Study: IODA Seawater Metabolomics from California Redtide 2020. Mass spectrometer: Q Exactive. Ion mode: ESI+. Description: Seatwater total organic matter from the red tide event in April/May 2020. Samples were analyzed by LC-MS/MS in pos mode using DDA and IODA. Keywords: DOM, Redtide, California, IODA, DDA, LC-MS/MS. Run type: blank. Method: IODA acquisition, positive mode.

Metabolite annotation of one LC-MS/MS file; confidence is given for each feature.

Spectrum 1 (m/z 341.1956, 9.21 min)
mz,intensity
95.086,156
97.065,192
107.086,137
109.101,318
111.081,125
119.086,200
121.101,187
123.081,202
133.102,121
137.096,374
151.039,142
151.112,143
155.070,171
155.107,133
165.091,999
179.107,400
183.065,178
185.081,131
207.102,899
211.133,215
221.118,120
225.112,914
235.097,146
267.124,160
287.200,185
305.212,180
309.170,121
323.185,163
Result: The ion is C18H29O6+. Confidence 0.99.
Peak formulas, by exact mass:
  m/z 95.086 C7H11+
  m/z 97.065 C6H9O+
  m/z 107.086 C8H11+
  m/z 109.101 C8H13+
  m/z 111.081 C7H11O+
  m/z 119.086 C9H11+
  m/z 133.102 C10H13+
  m/z 151.039 C8H7O3+
  m/z 151.112 C10H15O+
  m/z 155.070 C8H11O3+
  m/z 155.107 C9H15O2+
  m/z 165.091 C10H13O2+
  m/z 179.107 C11H15O2+
  m/z 183.065 C9H11O4+
  m/z 185.081 C9H13O4+
  m/z 207.102 C12H15O3+
  m/z 211.133 C12H19O3+
  m/z 221.118 C13H17O3+
  m/z 225.112 C12H17O4+
  m/z 267.124 C14H19O5+ (loss of C4H10O)
  m/z 309.170 C17H25O5+ (loss of CH4O)
  m/z 323.185 C18H27O5+ (loss of H2O)

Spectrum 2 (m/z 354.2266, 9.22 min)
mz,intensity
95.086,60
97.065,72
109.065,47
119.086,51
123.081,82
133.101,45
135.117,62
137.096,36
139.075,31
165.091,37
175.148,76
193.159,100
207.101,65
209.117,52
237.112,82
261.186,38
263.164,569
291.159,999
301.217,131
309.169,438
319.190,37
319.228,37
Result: The ion is C19H32NO5+. Confidence 1.00.
Peak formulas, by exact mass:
  m/z 95.086 C7H11+
  m/z 97.065 C6H9O+
  m/z 109.065 C7H9O+
  m/z 119.086 C9H11+
  m/z 133.101 C10H13+
  m/z 135.117 C10H15+
  m/z 175.148 C13H19+
  m/z 193.159 C13H21O+
  m/z 209.117 C12H17O3+
  m/z 237.112 C13H17O4+
  m/z 263.164 C16H23O3+ (loss of C3H9NO2)
  m/z 291.159 C17H23O4+ (loss of C2H9NO)
  m/z 309.169 C17H25O5+ (loss of C2H7N)

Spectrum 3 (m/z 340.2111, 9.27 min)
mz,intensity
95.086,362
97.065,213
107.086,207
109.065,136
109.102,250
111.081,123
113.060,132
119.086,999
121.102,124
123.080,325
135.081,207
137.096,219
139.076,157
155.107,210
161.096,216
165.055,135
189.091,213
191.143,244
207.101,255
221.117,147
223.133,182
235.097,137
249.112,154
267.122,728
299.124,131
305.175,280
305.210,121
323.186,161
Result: The ion is C18H30NO5+. Confidence 0.90.
Peak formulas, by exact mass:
  m/z 95.086 C7H11+
  m/z 97.065 C6H9O+
  m/z 107.086 C8H11+
  m/z 109.065 C7H9O+
  m/z 109.102 C8H13+
  m/z 111.081 C7H11O+
  m/z 113.060 C6H9O2+
  m/z 119.086 C9H11+
  m/z 135.081 C9H11O+
  m/z 155.107 C9H15O2+
  m/z 161.096 C11H13O+
  m/z 165.055 C9H9O3+
  m/z 191.143 C13H19O+
  m/z 207.101 C12H15O3+
  m/z 221.117 C13H17O3+
  m/z 223.133 C13H19O3+
  m/z 267.122 C14H19O5+ (loss of C4H11N)
  m/z 305.175 C18H25O4+ (loss of H2O + NH3)
  m/z 323.186 C18H27O5+ (loss of NH3)

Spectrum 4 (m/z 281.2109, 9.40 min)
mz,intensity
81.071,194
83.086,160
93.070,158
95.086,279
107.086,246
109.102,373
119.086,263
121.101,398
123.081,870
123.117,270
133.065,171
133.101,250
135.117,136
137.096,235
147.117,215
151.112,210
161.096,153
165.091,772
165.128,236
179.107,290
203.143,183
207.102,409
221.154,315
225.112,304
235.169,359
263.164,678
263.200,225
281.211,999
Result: The ion is C17H29O3+. Confidence 1.00.
Peak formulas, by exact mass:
  m/z 81.071 C6H9+
  m/z 83.086 C6H11+
  m/z 93.070 C7H9+
  m/z 95.086 C7H11+
  m/z 107.086 C8H11+
  m/z 109.102 C8H13+
  m/z 119.086 C9H11+
  m/z 123.117 C9H15+
  m/z 133.065 C9H9O+
  m/z 133.101 C10H13+
  m/z 135.117 C10H15+
  m/z 147.117 C11H15+
  m/z 151.112 C10H15O+
  m/z 165.091 C10H13O2+
  m/z 165.128 C11H17O+
  m/z 179.107 C11H15O2+
  m/z 203.143 C14H19O+ (loss of C3H10O2)
  m/z 221.154 C14H21O2+ (loss of C3H8O)
  m/z 235.169 C15H23O2+ (loss of C2H6O)
  m/z 263.200 C17H27O2+ (loss of H2O)
  m/z 281.211 C17H29O3+ (precursor)

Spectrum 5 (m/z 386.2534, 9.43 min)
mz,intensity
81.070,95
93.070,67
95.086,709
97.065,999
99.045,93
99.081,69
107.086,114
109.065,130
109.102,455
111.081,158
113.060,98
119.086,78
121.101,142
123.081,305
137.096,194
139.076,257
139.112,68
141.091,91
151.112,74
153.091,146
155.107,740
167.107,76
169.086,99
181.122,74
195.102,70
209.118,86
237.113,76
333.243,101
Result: Ion C20H36NO6+, likely [M+NH4]+ of C20H32O6; structure open. Confidence 0.98.
Peak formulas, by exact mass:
  m/z 81.070 C6H9+
  m/z 93.070 C7H9+
  m/z 95.086 C7H11+
  m/z 97.065 C6H9O+
  m/z 99.045 C5H7O2+
  m/z 99.081 C6H11O+
  m/z 107.086 C8H11+
  m/z 109.065 C7H9O+
  m/z 109.102 C8H13+
  m/z 111.081 C7H11O+
  m/z 113.060 C6H9O2+
  m/z 119.086 C9H11+
  m/z 139.112 C9H15O+
  m/z 141.091 C8H13O2+
  m/z 151.112 C10H15O+
  m/z 153.091 C9H13O2+
  m/z 155.107 C9H15O2+
  m/z 167.107 C10H15O2+
  m/z 169.086 C9H13O3+
  m/z 181.122 C11H17O2+
  m/z 195.102 C11H15O3+
  m/z 209.118 C12H17O3+

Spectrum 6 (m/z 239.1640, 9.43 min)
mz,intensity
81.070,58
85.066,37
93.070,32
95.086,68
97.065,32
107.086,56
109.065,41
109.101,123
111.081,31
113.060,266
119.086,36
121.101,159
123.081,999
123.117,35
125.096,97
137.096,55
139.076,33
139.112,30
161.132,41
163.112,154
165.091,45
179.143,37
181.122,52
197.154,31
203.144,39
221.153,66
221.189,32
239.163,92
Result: The ion is C14H23O3+. Confidence 1.00.
Peak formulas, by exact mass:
  m/z 81.070 C6H9+
  m/z 95.086 C7H11+
  m/z 107.086 C8H11+
  m/z 109.065 C7H9O+
  m/z 109.101 C8H13+
  m/z 113.060 C6H9O2+
  m/z 125.096 C8H13O+
  m/z 161.132 C12H17+ (loss of C2H6O3)
  m/z 163.112 C11H15O+ (loss of C3H8O2)
  m/z 165.091 C10H13O2+ (loss of C4H10O)
  m/z 181.122 C11H17O2+ (loss of C3H6O)
  m/z 221.153 C14H21O2+ (loss of H2O)
  m/z 239.163 C14H23O3+ (precursor)

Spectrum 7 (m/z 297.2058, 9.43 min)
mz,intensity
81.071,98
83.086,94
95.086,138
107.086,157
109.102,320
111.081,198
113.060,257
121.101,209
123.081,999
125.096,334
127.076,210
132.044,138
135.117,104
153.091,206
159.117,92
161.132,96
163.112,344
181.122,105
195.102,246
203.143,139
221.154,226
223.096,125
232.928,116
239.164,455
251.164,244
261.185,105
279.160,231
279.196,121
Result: Tentative composition C17H29O4+. Confidence 0.79.
Peak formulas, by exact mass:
  m/z 81.071 C6H9+
  m/z 83.086 C6H11+
  m/z 95.086 C7H11+
  m/z 107.086 C8H11+
  m/z 109.102 C8H13+
  m/z 111.081 C7H11O+
  m/z 113.060 C6H9O2+
  m/z 125.096 C8H13O+
  m/z 127.076 C7H11O2+
  m/z 135.117 C10H15+
  m/z 153.091 C9H13O2+
  m/z 159.117 C12H15+
  m/z 161.132 C12H17+
  m/z 163.112 C11H15O+
  m/z 181.122 C11H17O2+
  m/z 195.102 C11H15O3+
  m/z 203.143 C14H19O+ (loss of C3H10O3)
  m/z 221.154 C14H21O2+ (loss of C3H8O2)
  m/z 239.164 C14H23O3+ (loss of C3H6O)
  m/z 251.164 C15H23O3+ (loss of C2H6O)
  m/z 261.185 C17H25O2+ (loss of 2 H2O)
  m/z 279.196 C17H27O3+ (loss of H2O)

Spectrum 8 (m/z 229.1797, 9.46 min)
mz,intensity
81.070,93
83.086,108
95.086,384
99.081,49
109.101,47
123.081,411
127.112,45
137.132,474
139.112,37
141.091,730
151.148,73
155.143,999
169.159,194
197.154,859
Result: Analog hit: Methyl jasmonate | CCC=CCC1C(=O)CCC1CC(=O)OC | [M+H]+ | delta +4.0313 | +H4. 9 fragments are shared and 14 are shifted. So [M+H]+ of C13H24O3. The scaffold is a hypothesis.
Peak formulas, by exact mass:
  m/z 81.070 C6H9+
  m/z 83.086 C6H11+
  m/z 95.086 C7H11+
  m/z 99.081 C6H11O+
  m/z 109.101 C8H13+
  m/z 127.112 C8H15O+
  m/z 137.132 C10H17+ (loss of C3H8O3)
  m/z 141.091 C8H13O2+ (loss of C5H12O)
  m/z 151.148 C11H19+ (loss of C2H6O3)
  m/z 155.143 C10H19O+ (loss of C3H6O2)
  m/z 169.159 C11H21O+ (loss of C2H4O2)
  m/z 197.154 C12H21O2+ (loss of CH4O)

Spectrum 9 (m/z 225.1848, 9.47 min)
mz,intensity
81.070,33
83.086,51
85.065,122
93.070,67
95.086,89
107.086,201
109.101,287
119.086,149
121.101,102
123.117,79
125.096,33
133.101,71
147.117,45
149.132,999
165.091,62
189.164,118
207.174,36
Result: Ion C14H25O2+, likely [M+H]+ of C14H24O2; structure open. Confidence 0.74.
Peak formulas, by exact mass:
  m/z 83.086 C6H11+
  m/z 85.065 C5H9O+
  m/z 93.070 C7H9+
  m/z 95.086 C7H11+
  m/z 107.086 C8H11+
  m/z 109.101 C8H13+
  m/z 119.086 C9H11+
  m/z 123.117 C9H15+
  m/z 147.117 C11H15+ (loss of C3H10O2)
  m/z 149.132 C11H17+ (loss of C3H8O2)
  m/z 189.164 C14H21+ (loss of 2 H2O)

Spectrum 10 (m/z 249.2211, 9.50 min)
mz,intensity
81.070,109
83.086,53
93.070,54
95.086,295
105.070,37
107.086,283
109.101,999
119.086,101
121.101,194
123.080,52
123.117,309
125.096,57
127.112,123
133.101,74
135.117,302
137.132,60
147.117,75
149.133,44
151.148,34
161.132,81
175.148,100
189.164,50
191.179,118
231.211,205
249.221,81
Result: The ion is C17H29O+. Confidence 1.00.
Peak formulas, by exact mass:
  m/z 81.070 C6H9+
  m/z 83.086 C6H11+
  m/z 93.070 C7H9+
  m/z 95.086 C7H11+
  m/z 107.086 C8H11+
  m/z 109.101 C8H13+
  m/z 119.086 C9H11+
  m/z 123.117 C9H15+
  m/z 125.096 C8H13O+
  m/z 127.112 C8H15O+
  m/z 133.101 C10H13+
  m/z 135.117 C10H15+
  m/z 137.132 C10H17+
  m/z 147.117 C11H15+
  m/z 149.133 C11H17+
  m/z 161.132 C12H17+ (loss of C5H12O)
  m/z 175.148 C13H19+ (loss of C4H10O)
  m/z 189.164 C14H21+ (loss of C3H8O)
  m/z 191.179 C14H23+ (loss of C3H6O)
  m/z 231.211 C17H27+ (loss of H2O)
  m/z 249.221 C17H29O+ (precursor)

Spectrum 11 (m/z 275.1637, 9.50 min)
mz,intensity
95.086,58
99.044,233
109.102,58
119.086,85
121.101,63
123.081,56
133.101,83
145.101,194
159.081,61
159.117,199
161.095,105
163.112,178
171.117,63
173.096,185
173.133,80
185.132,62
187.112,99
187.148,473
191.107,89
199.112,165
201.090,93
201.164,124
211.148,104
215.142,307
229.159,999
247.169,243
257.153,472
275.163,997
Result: Level 3: related to the [M+H]+ ion of Terrecyclic Acid, C=C1C(=O)CC2C3CCC(C(=O)O)C12CC3(C)C, with +C2H2 (+26.0157 Da). 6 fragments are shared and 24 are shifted. Likely C17H22O3, observed as [M+H]+. Most simply C2H2 more (two carbons and a double bond), position undetermined. The link is tentative.
Peak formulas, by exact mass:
  m/z 95.086 C7H11+
  m/z 119.086 C9H11+
  m/z 133.101 C10H13+
  m/z 145.101 C11H13+
  m/z 159.081 C11H11O+
  m/z 159.117 C12H15+
  m/z 171.117 C13H15+
  m/z 173.096 C12H13O+
  m/z 173.133 C13H17+
  m/z 187.112 C13H15O+ (loss of C4H8O2)
  m/z 187.148 C14H19+ (loss of C3H4O3)
  m/z 191.107 C12H15O2+ (loss of C5H8O)
  m/z 199.112 C14H15O+ (loss of C3H8O2)
  m/z 201.164 C15H21+ (loss of C2H2O3)
  m/z 211.148 C16H19+ (loss of CH2O2 + H2O)
  m/z 229.159 C16H21O+ (loss of CH2O2)
  m/z 247.169 C16H23O2+ (loss of CO)
  m/z 257.153 C17H21O2+ (loss of H2O)
  m/z 275.163 C17H23O3+ (precursor)

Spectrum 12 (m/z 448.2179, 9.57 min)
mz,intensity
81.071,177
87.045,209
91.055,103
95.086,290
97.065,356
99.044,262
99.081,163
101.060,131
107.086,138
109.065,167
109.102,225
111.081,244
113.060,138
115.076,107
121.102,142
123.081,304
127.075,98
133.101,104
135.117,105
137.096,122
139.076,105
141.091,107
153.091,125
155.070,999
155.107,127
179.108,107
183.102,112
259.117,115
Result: The ion is best explained as C20H34NO10+.
Peak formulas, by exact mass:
  m/z 81.071 C6H9+
  m/z 87.045 C4H7O2+
  m/z 91.055 C7H7+
  m/z 95.086 C7H11+
  m/z 97.065 C6H9O+
  m/z 99.044 C5H7O2+
  m/z 99.081 C6H11O+
  m/z 101.060 C5H9O2+
  m/z 107.086 C8H11+
  m/z 109.065 C7H9O+
  m/z 109.102 C8H13+
  m/z 111.081 C7H11O+
  m/z 113.060 C6H9O2+
  m/z 115.076 C6H11O2+
  m/z 127.075 C7H11O2+
  m/z 133.101 C10H13+
  m/z 135.117 C10H15+
  m/z 141.091 C8H13O2+
  m/z 153.091 C9H13O2+
  m/z 155.070 C8H11O3+
  m/z 155.107 C9H15O2+
  m/z 179.108 C11H15O2+
  m/z 183.102 C10H15O3+
  m/z 259.117 C12H19O6+

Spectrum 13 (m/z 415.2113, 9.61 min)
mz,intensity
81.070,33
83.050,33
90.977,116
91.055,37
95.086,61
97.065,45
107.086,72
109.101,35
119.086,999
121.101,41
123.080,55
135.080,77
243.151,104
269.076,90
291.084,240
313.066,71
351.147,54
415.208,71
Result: The ion is C24H31O6+. Confidence 0.96.
Peak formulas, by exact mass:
  m/z 95.086 C7H11+
  m/z 97.065 C6H9O+
  m/z 107.086 C8H11+
  m/z 119.086 C9H11+
  m/z 135.080 C9H11O+
  m/z 415.208 C24H31O6+ (precursor)
Ranked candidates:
  Dimethyldibenzylidene sorbitol, Cc1ccc(C2OC3COC(c4ccc(C)c(C)c4)OC3C(C(O)CO)O2)cc1C as [M+H]+ (0.08)
  CCc1ccc(C2OC3COC(c4ccc(CC)cc4)OC3C(C(O)CO)O2)cc1 as [M+H]+ (0.07)
  Schizandrin, COc1cc2c(c(OC)c1OC)-c1c(cc(OC)c(OC)c1OC)CC(C)(O)C(C)C2 as [M+H-H2O]+ (0.04)
  other (0.81)

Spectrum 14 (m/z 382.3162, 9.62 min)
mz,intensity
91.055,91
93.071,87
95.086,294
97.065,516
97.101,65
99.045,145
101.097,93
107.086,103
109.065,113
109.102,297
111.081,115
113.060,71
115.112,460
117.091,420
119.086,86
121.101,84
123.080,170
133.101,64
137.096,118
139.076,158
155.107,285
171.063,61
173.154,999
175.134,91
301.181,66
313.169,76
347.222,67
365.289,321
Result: Ion C19H44NO6+, likely [M+NH4]+ of C19H40O6; structure open. Confidence 0.95.
Peak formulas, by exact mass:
  m/z 91.055 C7H7+
  m/z 93.071 C7H9+
  m/z 95.086 C7H11+
  m/z 97.065 C6H9O+
  m/z 97.101 C7H13+
  m/z 99.045 C5H7O2+
  m/z 101.097 C6H13O+
  m/z 107.086 C8H11+
  m/z 109.065 C7H9O+
  m/z 109.102 C8H13+
  m/z 111.081 C7H11O+
  m/z 113.060 C6H9O2+
  m/z 115.112 C7H15O+
  m/z 117.091 C6H13O2+
  m/z 119.086 C9H11+
  m/z 133.101 C10H13+
  m/z 155.107 C9H15O2+
  m/z 173.154 C10H21O2+
  m/z 175.134 C9H19O3+
Ranked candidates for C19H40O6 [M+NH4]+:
  5,8,11,14-tetramethyl-4,7,10,13,16-pentaoxaicosan-2-ol, CCCCOCC(C)OCC(C)OCC(C)OCC(C)OCC(C)O (0.07)
  CCCCOC(C)COC(C)COC(C)COC(C)COC(C)CO (0.04)
  other (0.89)

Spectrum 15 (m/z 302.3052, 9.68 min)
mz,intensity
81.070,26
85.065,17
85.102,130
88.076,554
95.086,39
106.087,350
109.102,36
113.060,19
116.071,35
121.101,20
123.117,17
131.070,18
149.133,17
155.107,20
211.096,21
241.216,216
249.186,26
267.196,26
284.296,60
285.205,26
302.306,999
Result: The ion is C18H40NO2+. Confidence 1.00.
Peak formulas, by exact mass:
  m/z 81.070 C6H9+
  m/z 85.102 C6H13+
  m/z 95.086 C7H11+
  m/z 109.102 C8H13+
  m/z 284.296 C18H38NO+ (loss of H2O)
  m/z 302.306 C18H40NO2+ (precursor)

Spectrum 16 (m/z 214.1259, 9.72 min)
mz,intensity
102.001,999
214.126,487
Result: Best structure, with high confidence: Octhilinone, CCCCCCCCn1sccc1=O (C11H19NOS, [M+H]+). Confidence 0.94.
Peak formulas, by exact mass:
  m/z 102.001 C3H4NOS+
  m/z 214.126 C11H20NOS+ (precursor)
Ranked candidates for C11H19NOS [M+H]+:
  Octhilinone, CCCCCCCCn1sccc1=O (0.94)
  other (0.06)

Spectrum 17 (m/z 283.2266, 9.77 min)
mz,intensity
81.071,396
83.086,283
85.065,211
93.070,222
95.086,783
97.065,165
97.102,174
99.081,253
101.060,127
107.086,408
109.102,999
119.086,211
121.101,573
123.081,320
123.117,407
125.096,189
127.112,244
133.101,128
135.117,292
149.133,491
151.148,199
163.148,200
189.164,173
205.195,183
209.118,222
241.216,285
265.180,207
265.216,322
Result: The ion is C17H31O3+. Confidence 1.00.
Peak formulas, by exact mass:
  m/z 81.071 C6H9+
  m/z 83.086 C6H11+
  m/z 85.065 C5H9O+
  m/z 93.070 C7H9+
  m/z 95.086 C7H11+
  m/z 97.065 C6H9O+
  m/z 97.102 C7H13+
  m/z 99.081 C6H11O+
  m/z 101.060 C5H9O2+
  m/z 107.086 C8H11+
  m/z 109.102 C8H13+
  m/z 119.086 C9H11+
  m/z 123.117 C9H15+
  m/z 125.096 C8H13O+
  m/z 127.112 C8H15O+
  m/z 133.101 C10H13+
  m/z 135.117 C10H15+
  m/z 149.133 C11H17+
  m/z 151.148 C11H19+
  m/z 163.148 C12H19+
  m/z 189.164 C14H21+ (loss of C3H10O3)
  m/z 205.195 C15H25+ (loss of C2H6O3)
  m/z 241.216 C15H29O2+ (loss of C2H2O)
  m/z 265.216 C17H29O2+ (loss of H2O)

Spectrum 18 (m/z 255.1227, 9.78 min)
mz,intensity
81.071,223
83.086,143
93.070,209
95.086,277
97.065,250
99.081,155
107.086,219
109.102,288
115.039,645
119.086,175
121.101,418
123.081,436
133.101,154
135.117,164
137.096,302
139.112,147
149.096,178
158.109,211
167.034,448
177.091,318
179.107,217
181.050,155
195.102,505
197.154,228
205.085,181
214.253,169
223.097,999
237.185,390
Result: The ion is C13H19O5+. Confidence 0.97.
Peak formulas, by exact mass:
  m/z 81.071 C6H9+
  m/z 83.086 C6H11+
  m/z 93.070 C7H9+
  m/z 95.086 C7H11+
  m/z 97.065 C6H9O+
  m/z 99.081 C6H11O+
  m/z 107.086 C8H11+
  m/z 109.102 C8H13+
  m/z 115.039 C5H7O3+
  m/z 119.086 C9H11+
  m/z 133.101 C10H13+
  m/z 135.117 C10H15+
  m/z 139.112 C9H15O+
  m/z 149.096 C10H13O+
  m/z 158.109 C12H14+•
  m/z 167.034 C8H7O4+ (loss of C5H12O)
  m/z 177.091 C11H13O2+ (loss of C2H6O3)
  m/z 179.107 C11H15O2+ (loss of C2H4O3)
  m/z 181.050 C9H9O4+ (loss of C4H10O)
  m/z 195.102 C11H15O3+ (loss of C2H4O2)
  m/z 223.097 C12H15O4+ (loss of CH4O)

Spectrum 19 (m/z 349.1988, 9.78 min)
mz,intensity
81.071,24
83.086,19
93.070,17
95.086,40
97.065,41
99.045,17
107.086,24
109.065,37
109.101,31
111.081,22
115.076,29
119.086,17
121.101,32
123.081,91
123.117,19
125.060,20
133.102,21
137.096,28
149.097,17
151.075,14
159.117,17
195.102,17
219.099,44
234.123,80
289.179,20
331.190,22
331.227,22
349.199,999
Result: Ion C18H30NaO5+, likely [M+Na]+ of C18H30O5; structure open. Confidence 0.95.
Peak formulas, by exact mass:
  m/z 81.071 C6H9+
  m/z 83.086 C6H11+
  m/z 93.070 C7H9+
  m/z 95.086 C7H11+
  m/z 97.065 C6H9O+
  m/z 99.045 C5H7O2+
  m/z 107.086 C8H11+
  m/z 109.065 C7H9O+
  m/z 109.101 C8H13+
  m/z 111.081 C7H11O+
  m/z 115.076 C6H11O2+
  m/z 119.086 C9H11+
  m/z 123.117 C9H15+
  m/z 125.060 C7H9O2+
  m/z 133.102 C10H13+
  m/z 149.097 C10H13O+
  m/z 151.075 C9H11O2+
  m/z 159.117 C12H15+
  m/z 195.102 C11H15O3+
  m/z 219.099 C11H16NaO3+
  m/z 289.179 C16H26NaO3+ (loss of C2H4O2)
  m/z 331.190 C18H28NaO4+ (loss of H2O)
  m/z 349.199 C18H30NaO5+ (precursor)

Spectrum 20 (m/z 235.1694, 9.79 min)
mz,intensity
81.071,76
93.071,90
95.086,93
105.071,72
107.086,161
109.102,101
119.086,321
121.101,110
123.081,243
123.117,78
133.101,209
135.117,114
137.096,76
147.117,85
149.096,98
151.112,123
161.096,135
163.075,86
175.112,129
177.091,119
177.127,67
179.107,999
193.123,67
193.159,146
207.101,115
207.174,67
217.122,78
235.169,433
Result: The ion is C15H23O2+. Confidence 1.00.
Peak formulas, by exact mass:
  m/z 81.071 C6H9+
  m/z 93.071 C7H9+
  m/z 95.086 C7H11+
  m/z 105.071 C8H9+
  m/z 107.086 C8H11+
  m/z 109.102 C8H13+
  m/z 119.086 C9H11+
  m/z 123.117 C9H15+
  m/z 133.101 C10H13+
  m/z 135.117 C10H15+
  m/z 147.117 C11H15+ (loss of C4H8O2)
  m/z 149.096 C10H13O+ (loss of C5H10O)
  m/z 151.112 C10H15O+ (loss of C5H8O)
  m/z 161.096 C11H13O+ (loss of C4H10O)
  m/z 163.075 C10H11O2+ (loss of C5H12)
  m/z 175.112 C12H15O+ (loss of C3H8O)
  m/z 177.091 C11H13O2+ (loss of C4H10)
  m/z 177.127 C12H17O+ (loss of C3H6O)
  m/z 179.107 C11H15O2+ (loss of C4H8)
  m/z 193.123 C12H17O2+ (loss of C3H6)
  m/z 193.159 C13H21O+ (loss of C2H2O)
  m/z 207.174 C14H23O+ (loss of CO)
  m/z 235.169 C15H23O2+ (precursor)

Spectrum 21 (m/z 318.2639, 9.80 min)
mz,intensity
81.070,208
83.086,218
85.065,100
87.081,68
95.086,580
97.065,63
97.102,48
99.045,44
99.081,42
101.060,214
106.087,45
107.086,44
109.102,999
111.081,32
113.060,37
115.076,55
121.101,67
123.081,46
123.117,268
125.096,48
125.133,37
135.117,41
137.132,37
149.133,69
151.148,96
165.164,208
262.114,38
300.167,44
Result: Ion C17H36NO4+, likely [M+NH4]+ of C17H32O4; structure open. Confidence 0.93.
Peak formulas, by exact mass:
  m/z 81.070 C6H9+
  m/z 83.086 C6H11+
  m/z 85.065 C5H9O+
  m/z 87.081 C5H11O+
  m/z 95.086 C7H11+
  m/z 97.065 C6H9O+
  m/z 97.102 C7H13+
  m/z 99.045 C5H7O2+
  m/z 99.081 C6H11O+
  m/z 101.060 C5H9O2+
  m/z 107.086 C8H11+
  m/z 109.102 C8H13+
  m/z 115.076 C6H11O2+
  m/z 123.117 C9H15+
  m/z 125.096 C8H13O+
  m/z 135.117 C10H15+
  m/z 149.133 C11H17+
  m/z 151.148 C11H19+
  m/z 165.164 C12H21+

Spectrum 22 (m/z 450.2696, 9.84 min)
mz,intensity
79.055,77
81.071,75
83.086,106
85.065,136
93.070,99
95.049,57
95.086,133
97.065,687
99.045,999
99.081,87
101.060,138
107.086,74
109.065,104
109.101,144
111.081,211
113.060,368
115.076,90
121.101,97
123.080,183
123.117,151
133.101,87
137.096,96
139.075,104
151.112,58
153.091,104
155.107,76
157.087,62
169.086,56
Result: Ion C21H40NO9+, likely [M+NH4]+ of C21H36O9; structure open. Confidence 0.93.
Peak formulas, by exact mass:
  m/z 79.055 C6H7+
  m/z 81.071 C6H9+
  m/z 83.086 C6H11+
  m/z 85.065 C5H9O+
  m/z 93.070 C7H9+
  m/z 95.049 C6H7O+
  m/z 95.086 C7H11+
  m/z 97.065 C6H9O+
  m/z 99.045 C5H7O2+
  m/z 99.081 C6H11O+
  m/z 101.060 C5H9O2+
  m/z 107.086 C8H11+
  m/z 109.065 C7H9O+
  m/z 109.101 C8H13+
  m/z 111.081 C7H11O+
  m/z 113.060 C6H9O2+
  m/z 115.076 C6H11O2+
  m/z 123.117 C9H15+
  m/z 133.101 C10H13+
  m/z 151.112 C10H15O+
  m/z 153.091 C9H13O2+
  m/z 155.107 C9H15O2+
  m/z 157.087 C8H13O3+
  m/z 169.086 C9H13O3+
